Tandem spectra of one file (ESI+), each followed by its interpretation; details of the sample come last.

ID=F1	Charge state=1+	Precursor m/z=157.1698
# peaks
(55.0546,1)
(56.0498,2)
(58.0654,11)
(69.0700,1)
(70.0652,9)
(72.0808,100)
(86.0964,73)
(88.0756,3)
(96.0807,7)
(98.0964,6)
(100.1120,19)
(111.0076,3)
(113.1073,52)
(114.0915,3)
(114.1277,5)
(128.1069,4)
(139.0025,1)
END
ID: Likely formula C9H20N2 ([M+H]+, ion C9H21N2+). Elutes at 3.4 min.
Peaks: 114.1277 C7H16N+ | 113.1073 C6H13N2+ | 100.1120 C6H14N+ | 98.0964 C6H12N+ | 86.0964 C5H12N+ | 72.0808 C4H10N+ | 70.0652 C4H8N+ | 58.0654 C3H8N+

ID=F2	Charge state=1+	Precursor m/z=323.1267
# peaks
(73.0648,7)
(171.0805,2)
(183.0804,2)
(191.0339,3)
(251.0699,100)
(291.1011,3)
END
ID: C20H18O4, seen as [M+H]+. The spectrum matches Pyranocoumarin, COC1(C)CC(c2ccccc2)c2c(c3ccccc3oc2=O)O1 (MSI level 2). Compound class: Phenylpropanoids and polyketides / Coumarins and derivatives. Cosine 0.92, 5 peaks. Elutes at 3.9 min.
Peaks: 291.1011 C19H15O3+ | 251.0699 C16H11O3+ | 191.0339 C10H7O4+ | 183.0804 C13H11O+ | 73.0648 C4H9O+

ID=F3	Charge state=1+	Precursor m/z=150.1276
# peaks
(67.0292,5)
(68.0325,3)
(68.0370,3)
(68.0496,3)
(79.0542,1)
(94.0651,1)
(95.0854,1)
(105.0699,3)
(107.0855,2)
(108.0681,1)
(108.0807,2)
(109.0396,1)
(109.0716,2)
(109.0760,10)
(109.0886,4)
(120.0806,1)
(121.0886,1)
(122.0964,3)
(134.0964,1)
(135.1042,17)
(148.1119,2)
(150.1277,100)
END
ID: Ion formula C10H16N+; adduct and structure open. Elutes at 3.2 min.
Peaks: 150.1277 C10H16N+ precursor | 135.1042 C9H13N+• | 134.0964 C9H12N+ | 122.0964 C8H12N+ | 120.0806 C8H10N+ | 108.0807 C7H10N+ | 107.0855 C8H11+ | 105.0699 C8H9+ | 95.0854 C7H11+ | 94.0651 C6H8N+ | 79.0542 C6H7+ | 68.0496 C4H6N+

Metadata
Sample origin: Mus musculus
Acquired on: Thermo Exactive Plus Orbitrap
Sample metadata: material: bone marrow-derived macrophages; genotype: wild type; treatment: cystine starvation; time: 9 h; method: HILIC, positive mode; chromatography: HILIC; XBridge BEH Amide (150 x 2.1mm, 2.5um)
Study: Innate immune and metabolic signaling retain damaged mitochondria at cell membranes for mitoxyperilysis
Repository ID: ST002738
